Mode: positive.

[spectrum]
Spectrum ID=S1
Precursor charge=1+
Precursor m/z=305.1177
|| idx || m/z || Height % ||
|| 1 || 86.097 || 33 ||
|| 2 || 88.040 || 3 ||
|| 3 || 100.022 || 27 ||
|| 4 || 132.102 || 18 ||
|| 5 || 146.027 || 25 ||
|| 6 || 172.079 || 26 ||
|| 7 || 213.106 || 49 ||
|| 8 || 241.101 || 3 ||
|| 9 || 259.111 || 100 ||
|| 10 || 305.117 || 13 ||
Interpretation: Peaks explained: 259.111 C11H19N2O3S+, 213.106 C10H17N2OS+, 100.022 C4H6NS+, 86.097 C5H12N+. Ion C12H21N2O5S+, likely [M+H]+ of C12H20N2O5S; structure open. Class: Carboxylic acids and derivatives. Retention 199 s.
Structure candidates for C12H20N2O5S [M+H]+, most likely first: 0.05 CCC(C)C(NC(=O)C1CSCC(C(=O)O)N1)C(=O)O (in silico); 0.04 CCC(C)C(NC(=O)C1CSC(C)(C(=O)O)N1)C(=O)O (in silico); 0.03 CCC(C)C(NC(=O)C1(C)NC(C(=O)O)CS1)C(=O)O (in silico); 0.88 something else

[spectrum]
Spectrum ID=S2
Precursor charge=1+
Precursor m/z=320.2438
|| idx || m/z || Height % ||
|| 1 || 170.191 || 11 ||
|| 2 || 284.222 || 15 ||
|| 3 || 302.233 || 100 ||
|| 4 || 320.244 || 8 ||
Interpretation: Ion C16H34NO5+, likely [M+H]+ of C16H33NO5; structure open. Class: Organooxygen compounds. Retention 225 s.

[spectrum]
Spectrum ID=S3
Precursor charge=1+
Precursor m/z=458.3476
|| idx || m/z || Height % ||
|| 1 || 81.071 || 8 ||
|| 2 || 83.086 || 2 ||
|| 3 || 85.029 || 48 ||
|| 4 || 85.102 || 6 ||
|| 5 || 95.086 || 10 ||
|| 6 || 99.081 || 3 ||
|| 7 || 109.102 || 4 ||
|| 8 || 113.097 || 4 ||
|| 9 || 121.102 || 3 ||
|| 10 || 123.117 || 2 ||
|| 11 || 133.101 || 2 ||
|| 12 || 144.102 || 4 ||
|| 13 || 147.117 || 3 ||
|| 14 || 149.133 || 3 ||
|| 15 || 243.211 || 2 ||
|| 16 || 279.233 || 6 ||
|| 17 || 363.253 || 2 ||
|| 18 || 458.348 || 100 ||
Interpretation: acylcarnitine; CAR 18:1;O2; C25H47NO6; [M+H]+. Retention 244 s.

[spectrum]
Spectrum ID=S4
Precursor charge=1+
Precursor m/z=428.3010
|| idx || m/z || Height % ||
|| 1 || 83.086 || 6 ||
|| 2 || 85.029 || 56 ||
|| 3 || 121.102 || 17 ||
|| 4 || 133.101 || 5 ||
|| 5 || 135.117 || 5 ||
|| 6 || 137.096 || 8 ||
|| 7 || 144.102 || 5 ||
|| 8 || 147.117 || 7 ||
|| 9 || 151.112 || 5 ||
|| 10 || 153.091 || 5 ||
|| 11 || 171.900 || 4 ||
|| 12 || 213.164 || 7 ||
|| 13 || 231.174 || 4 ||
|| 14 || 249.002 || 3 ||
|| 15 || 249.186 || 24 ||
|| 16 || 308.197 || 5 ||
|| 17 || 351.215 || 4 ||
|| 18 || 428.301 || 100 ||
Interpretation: Main product ions: 249.186 C16H25O2+, 85.029 C4H5O2+. Fragments are those of a acylcarnitine. Mass fits CAR 16:2;O2, C23H41NO6, as [M+H]+. Retention 247 s.

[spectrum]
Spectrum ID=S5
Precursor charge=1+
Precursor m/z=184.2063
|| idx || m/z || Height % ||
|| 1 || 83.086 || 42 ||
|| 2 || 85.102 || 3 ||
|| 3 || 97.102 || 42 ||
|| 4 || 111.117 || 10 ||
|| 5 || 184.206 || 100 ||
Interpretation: Peaks explained: 111.117 C8H15+, 97.102 C7H13+, 83.086 C6H11+. The ion is C12H26N+. Class: Organonitrogen compounds. Retention 250 s.

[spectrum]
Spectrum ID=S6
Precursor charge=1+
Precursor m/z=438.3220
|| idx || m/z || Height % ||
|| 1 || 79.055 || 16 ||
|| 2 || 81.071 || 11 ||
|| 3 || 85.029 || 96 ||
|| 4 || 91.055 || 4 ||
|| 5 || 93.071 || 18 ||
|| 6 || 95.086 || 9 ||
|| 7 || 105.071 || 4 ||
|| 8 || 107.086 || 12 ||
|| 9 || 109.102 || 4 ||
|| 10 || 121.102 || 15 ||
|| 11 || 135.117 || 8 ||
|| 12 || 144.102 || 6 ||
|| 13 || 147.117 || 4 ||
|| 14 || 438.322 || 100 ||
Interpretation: Peaks explained: 121.102 C9H13+, 93.071 C7H9+, 85.029 C4H5O2+, 79.055 C6H7+. Lipid: CAR 18:3;O (C25H43NO5, [M+H]+). Retention 252 s.

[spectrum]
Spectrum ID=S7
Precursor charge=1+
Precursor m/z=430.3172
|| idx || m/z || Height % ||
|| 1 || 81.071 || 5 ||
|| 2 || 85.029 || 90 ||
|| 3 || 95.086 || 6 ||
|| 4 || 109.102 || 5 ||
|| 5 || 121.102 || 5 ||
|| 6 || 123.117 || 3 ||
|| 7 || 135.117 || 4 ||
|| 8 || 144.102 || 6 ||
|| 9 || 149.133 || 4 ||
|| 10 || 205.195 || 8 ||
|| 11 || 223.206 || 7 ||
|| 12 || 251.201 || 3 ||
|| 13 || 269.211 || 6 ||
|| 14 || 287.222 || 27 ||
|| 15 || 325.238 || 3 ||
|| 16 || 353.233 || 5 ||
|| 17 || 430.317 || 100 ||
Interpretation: Level 3: CAR 16:1;O2 | C23H43NO6 | [M+H]+. Retention 254 s.

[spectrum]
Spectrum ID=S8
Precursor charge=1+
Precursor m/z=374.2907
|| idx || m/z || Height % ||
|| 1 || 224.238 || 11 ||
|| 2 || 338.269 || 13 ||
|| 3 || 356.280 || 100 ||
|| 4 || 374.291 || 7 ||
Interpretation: Fragments: 356.280 C20H38NO4+, 338.269 C20H36NO3+, 224.238 C15H30N+. Ion C20H40NO5+, likely [M+H]+ of C20H39NO5; structure open. Class: Organooxygen compounds. Retention 256 s.
Structure candidates for C20H39NO5 [M+H]+, most likely first: 0.21 CCCCC=CCCCCCCCCNC(C=O)C(O)C(O)C(O)CO (in silico); 0.79 something else

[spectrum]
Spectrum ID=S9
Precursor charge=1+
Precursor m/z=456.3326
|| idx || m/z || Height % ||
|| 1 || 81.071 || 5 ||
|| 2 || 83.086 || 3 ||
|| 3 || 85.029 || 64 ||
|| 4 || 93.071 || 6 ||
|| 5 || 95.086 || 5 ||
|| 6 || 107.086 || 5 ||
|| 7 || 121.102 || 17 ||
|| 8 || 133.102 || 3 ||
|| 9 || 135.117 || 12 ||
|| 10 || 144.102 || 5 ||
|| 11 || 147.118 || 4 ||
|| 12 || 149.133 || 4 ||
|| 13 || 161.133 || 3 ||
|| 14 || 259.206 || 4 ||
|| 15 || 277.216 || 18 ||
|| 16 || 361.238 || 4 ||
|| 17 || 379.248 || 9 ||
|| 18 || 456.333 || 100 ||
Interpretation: CAR 18:2;O2, C25H45NO6, [M+H]+; acylcarnitine by its class-specific fragments. Retention 264 s.

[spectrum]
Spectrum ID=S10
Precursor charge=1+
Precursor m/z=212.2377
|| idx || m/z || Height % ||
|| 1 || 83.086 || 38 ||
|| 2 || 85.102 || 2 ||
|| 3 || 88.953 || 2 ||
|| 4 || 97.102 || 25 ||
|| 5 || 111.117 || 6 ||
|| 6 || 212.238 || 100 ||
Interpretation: The ion is C14H30N+. Retention 269 s.

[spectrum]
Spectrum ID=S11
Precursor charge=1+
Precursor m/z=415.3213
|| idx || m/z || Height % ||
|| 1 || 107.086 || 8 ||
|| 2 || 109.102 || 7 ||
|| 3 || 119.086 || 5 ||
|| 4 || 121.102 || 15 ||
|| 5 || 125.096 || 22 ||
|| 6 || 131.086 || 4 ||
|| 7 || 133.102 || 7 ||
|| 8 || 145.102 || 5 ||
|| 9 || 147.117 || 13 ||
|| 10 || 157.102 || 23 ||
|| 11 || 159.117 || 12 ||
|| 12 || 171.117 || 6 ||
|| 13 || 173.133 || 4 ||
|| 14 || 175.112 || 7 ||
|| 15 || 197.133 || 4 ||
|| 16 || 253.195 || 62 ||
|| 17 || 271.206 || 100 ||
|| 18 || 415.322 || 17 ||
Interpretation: Peaks explained: 253.195 C19H25+, 159.117 C12H15+, 157.102 C12H13+, 147.117 C11H15+, 125.096 C8H13O+, 121.102 C9H13+. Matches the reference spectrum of diosgenin. Formula C27H42O3, ion [M+H]+, structure CC1CCC2(OC1)OC1CC3C4CC=C5CC(O)CCC5(C)C4CCC3(C)C1C2C. Class: Prenol lipids. Retention 304 s.

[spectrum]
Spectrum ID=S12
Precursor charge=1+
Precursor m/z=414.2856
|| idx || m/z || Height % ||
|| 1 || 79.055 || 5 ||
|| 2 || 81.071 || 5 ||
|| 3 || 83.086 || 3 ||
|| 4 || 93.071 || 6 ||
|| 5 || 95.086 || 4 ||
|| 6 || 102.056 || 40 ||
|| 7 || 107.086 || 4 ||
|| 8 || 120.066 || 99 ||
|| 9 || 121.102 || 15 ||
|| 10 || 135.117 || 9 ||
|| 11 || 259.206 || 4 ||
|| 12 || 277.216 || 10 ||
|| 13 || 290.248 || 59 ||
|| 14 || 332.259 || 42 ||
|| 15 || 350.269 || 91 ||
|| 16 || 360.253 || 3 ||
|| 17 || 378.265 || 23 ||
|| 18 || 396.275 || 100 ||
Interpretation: Ion C22H40NO6+, likely [M+H]+ of C22H39NO6; structure open. Retention 310 s.

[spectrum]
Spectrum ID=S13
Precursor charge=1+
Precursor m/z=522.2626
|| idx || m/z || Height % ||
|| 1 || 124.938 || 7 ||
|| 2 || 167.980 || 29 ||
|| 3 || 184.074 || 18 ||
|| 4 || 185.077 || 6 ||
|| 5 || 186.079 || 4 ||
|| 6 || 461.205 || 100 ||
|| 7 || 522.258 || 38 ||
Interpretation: No annotation. Retention 328 s.

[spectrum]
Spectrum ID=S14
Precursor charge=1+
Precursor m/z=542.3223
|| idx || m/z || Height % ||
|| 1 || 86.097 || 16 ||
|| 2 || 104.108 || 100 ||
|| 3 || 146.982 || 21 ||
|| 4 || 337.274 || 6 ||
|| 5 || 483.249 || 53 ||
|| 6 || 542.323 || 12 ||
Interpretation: The ion is C26H50NNaO7P+. Class: Glycerophospholipids. Retention 329 s.

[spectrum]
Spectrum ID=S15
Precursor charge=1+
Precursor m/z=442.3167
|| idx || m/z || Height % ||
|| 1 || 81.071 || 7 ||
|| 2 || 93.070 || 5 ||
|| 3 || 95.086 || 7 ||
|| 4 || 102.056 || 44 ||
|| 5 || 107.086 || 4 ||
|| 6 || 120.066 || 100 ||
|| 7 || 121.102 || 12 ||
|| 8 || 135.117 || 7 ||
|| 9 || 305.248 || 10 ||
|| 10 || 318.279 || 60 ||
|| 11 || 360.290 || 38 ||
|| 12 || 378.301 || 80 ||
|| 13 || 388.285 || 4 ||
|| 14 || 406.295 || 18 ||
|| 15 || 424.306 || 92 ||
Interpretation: Ion C24H44NO6+, likely [M+H]+ of C24H43NO6; structure open. Retention 343 s.

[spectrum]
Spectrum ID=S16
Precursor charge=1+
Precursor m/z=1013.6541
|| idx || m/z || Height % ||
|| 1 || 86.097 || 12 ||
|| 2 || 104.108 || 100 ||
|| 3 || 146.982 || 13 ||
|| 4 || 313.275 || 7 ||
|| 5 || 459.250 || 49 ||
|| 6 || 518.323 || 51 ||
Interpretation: Assigned ions: 104.108 C5H14NO+, 86.097 C5H12N+. The ion is C48H100N2NaO14P2+. Class: Glycerophospholipids. Retention 346 s.

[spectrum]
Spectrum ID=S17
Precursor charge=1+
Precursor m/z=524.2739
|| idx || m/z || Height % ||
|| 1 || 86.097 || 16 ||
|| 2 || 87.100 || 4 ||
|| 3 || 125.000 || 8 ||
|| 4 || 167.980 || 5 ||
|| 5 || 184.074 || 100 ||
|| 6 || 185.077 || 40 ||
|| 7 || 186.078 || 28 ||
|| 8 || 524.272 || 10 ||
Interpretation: Unassigned. Retention 349 s.

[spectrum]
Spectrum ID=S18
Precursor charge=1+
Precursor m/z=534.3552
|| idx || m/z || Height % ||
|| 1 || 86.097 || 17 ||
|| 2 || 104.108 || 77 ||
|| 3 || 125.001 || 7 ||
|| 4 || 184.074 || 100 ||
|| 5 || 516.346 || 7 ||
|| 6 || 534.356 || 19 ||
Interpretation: lysophosphatidylcholine; LPC 19:2; C27H52NO7P; [M+H]+. Retention 349 s.

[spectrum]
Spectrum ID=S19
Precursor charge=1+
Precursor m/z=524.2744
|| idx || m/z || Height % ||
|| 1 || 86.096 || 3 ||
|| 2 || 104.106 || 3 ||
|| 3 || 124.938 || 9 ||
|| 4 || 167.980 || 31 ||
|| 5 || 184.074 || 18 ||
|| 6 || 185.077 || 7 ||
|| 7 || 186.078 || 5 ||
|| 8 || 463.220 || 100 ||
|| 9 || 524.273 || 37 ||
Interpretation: No annotation. Retention 354 s.

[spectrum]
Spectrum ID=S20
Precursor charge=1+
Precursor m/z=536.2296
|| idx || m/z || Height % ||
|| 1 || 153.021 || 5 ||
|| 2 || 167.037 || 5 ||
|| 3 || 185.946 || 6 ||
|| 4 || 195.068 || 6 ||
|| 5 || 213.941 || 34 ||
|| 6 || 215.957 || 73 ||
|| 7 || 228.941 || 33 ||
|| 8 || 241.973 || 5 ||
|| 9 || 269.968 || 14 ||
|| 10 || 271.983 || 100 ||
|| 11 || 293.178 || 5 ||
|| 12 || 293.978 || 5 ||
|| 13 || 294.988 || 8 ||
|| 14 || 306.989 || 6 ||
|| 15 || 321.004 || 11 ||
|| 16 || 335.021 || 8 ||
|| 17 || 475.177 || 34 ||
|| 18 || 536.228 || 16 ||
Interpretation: Unknown. Retention 355 s.

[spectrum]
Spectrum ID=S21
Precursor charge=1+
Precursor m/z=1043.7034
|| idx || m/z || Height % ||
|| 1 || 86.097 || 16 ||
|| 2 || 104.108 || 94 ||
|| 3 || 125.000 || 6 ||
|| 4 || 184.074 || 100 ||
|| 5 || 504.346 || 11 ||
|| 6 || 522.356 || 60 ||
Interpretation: The ion is C52H105N2O14P2+. Class: Glycerophospholipids. Retention 358 s.

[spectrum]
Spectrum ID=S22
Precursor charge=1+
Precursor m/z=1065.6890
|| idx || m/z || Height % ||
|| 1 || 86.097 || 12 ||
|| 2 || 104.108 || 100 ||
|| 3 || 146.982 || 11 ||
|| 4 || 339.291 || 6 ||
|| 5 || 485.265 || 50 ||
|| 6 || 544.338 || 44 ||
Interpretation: The ion is C52H104N2NaO14P2+. Class: Glycerophospholipids. Retention 359 s.

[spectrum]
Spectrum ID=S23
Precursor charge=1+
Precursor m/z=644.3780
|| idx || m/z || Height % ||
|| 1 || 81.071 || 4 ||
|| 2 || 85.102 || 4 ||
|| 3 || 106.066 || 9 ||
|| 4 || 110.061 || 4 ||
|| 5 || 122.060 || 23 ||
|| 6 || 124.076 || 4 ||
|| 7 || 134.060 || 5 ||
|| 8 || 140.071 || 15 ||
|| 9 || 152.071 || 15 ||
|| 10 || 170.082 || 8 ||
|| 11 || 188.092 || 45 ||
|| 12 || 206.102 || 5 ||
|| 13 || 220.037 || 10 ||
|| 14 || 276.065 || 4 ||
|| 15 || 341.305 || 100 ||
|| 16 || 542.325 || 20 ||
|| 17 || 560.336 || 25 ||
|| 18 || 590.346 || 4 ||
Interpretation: Fragment formulas: 560.336 C28H51NO8P+, 341.305 C21H41O3+, 188.092 C8H14NO4+. Ion C29H59NO12P+, likely [M+H]+ of C29H58NO12P; structure open. Class: Glycerophospholipids. Retention 373 s.
Structure candidates for C29H58NO12P [M+H]+, most likely first: 0.32 CCCCCCCCCCCCCCCCCC(=O)OCC(O)COP(=O)(O)OCCNCC1(O)OCC(O)C(O)C1O; 0.17 CCCCCCCCCCCCCCCCCC(=O)OC(CO)COP(=O)(O)OCCNCC1(O)OCC(O)C(O)C1O; 0.51 something else

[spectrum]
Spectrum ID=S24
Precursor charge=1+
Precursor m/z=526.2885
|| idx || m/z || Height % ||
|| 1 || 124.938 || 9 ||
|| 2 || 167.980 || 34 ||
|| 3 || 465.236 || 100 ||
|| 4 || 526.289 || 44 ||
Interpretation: Unassigned. Retention 394 s.

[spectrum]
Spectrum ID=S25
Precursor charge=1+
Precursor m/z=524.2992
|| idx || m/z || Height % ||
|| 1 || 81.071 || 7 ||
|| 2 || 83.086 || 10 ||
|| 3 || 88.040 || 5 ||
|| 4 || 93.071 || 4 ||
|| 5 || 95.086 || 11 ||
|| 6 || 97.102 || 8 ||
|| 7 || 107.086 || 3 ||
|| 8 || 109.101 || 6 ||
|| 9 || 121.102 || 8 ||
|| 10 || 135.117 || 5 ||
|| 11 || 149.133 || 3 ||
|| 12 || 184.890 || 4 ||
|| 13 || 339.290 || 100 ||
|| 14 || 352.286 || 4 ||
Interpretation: Fragments: 339.290 C21H39O3+, 121.102 C9H13+, 95.086 C7H11+, 83.086 C6H11+. The ion is C24H47NO9P+. Class: Glycerophospholipids. Retention 460 s.

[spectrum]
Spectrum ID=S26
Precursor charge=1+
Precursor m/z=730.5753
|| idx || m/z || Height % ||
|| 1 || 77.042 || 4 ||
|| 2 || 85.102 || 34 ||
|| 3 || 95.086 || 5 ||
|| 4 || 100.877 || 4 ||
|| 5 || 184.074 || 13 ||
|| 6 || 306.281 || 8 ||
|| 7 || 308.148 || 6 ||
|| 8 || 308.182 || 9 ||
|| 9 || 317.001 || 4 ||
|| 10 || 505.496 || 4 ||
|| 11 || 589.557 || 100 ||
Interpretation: The ion is C41H81NO7P+. Class: Glycerophospholipids. Retention 503 s.

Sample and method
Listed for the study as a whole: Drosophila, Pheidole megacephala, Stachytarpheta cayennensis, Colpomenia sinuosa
Instrument: Q Exactive
This injection: method: C18 reverse phase, positive mode, Q Exactive; material: insect; extract: methanol-water (4:1); latitude and longitude as deposited: 21.64 N, 158.05 W
Data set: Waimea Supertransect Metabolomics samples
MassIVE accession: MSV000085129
